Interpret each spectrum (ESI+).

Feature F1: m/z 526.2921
97.0642 (9, C6H9O+), 104.1095 (8), 105.0698 (10, C8H9+), 109.1089 (16), 129.0703 (12, C10H9+), 131.0892 (9), 142.0275 (20, C2H9NO4P+), 145.1037 (11), 145.1403 (9), 149.1285 (9), 155.0121 (11), 161.0954 (13), 171.1171 (10, C13H15+), 183.1179 (9, C14H15+), 185.1351 (10), 199.1462 (11), 337.2008 (8), 354.2792 (20), 385.2721 (100), 386.2716 (37, C24H36NO3+), 470.0932 (9), 481.2254 (18)
-> LPE 22:6, C27H44NO7P, [M+H]+; lysophosphatidylethanolamine by its class-specific fragments. Observed at 6.3 min.

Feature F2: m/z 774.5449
184.0736 (100, C5H15NO4P+), 185.0780 (7), 186.0798 (4), 385.2766 (22), 386.2755 (7), 631.5670 (22, C41H75O4+), 632.5787 (7, C44H74NO+), 633.5805 (12), 634.5803 (10)
-> Tentative composition C45H77NO7P+. Likely class: Glycerophospholipids. Estimated probability 0.80. Observed at 8.9 min.

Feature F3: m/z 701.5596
184.0741 (100, C5H15NO4P+), 185.0789 (7), 262.2567 (9), 339.2925 (8), 378.3261 (4), 698.4532 (13), 698.9525 (13), 699.4623 (6)
-> SM 34:2;O2, C39H77N2O6P, [M+H]+; sphingomyelin by its class-specific fragments. Observed at 9.5 min.

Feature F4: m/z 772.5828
109.1009 (12, C8H13+), 115.0745 (14), 121.1006 (7, C9H13+), 151.1548 (6), 175.1394 (11), 184.0745 (100, C5H15NO4P+), 233.1736 (10), 342.3027 (5, C20H40NO3+), 387.2869 (7), 389.2727 (6), 426.3200 (6, C24H44NO5+), 446.2889 (5, C19H45NO8P+), 447.3019 (18), 556.4090 (5), 621.4234 (6), 628.5330 (19, C40H70NO4+), 629.5490 (45, C41H73O4+), 630.5493 (24, C40H72NO4+), 631.5656 (36, C41H75O4+), 632.5708 (17), 633.5793 (8), 634.5854 (5)
-> Tentative composition C43H83NO8P+. Likely class: Glycerophospholipids. Estimated probability 0.76. Observed at 9.6 min.

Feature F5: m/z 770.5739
93.0691 (5, C7H9+), 101.1047 (7), 112.1422 (7), 117.0927 (6), 164.0063 (5), 184.0752 (100, C12H10NO+), 266.0043 (6), 293.2787 (6), 341.3081 (8), 342.3146 (6, C24H40N+), 364.2911 (8), 482.3252 (5, C23H49NO7P+), 581.3373 (6), 627.5381 (35, C41H71O4+), 628.5406 (18, C41H72O4+•), 629.5488 (69, C41H73O4+), 630.5553 (38), 631.5685 (40, C41H75O4+), 632.5679 (14), 729.4814 (5), 763.9733 (6), 770.5672 (8, precursor)
-> The ion is C43H81NO8P+. Likely class: Glycerophospholipids. Estimated probability 0.99. Observed at 9.8 min.

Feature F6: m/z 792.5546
101.0961 (5, C6H13O+), 109.1087 (4), 115.0755 (7, C6H11O2+), 117.0908 (6, C6H13O2+), 129.0711 (5, C10H9+), 131.0844 (5), 159.1193 (6), 184.0737 (51, C5H15NO4P+), 185.0762 (26), 233.1743 (10, C12H25O4+), 254.2020 (4), 310.3067 (5), 341.3169 (7), 350.2658 (6), 603.5363 (11, C39H71O4+), 604.5349 (13), 605.5418 (19), 649.5090 (4), 651.5349 (100, C43H71O4+), 652.5388 (38), 653.5469 (11), 788.6141 (5)
-> The ion is C45H79NO8P+. Likely class: Glycerophospholipids. Estimated probability 0.98. Observed at 9.8 min.

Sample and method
Organism: Homo sapiens
Acquired on: maXis
Clinical group: healthy
Method: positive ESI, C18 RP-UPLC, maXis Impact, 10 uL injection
Material: breast milk
Extract: methanol-water (4:1)
Accession: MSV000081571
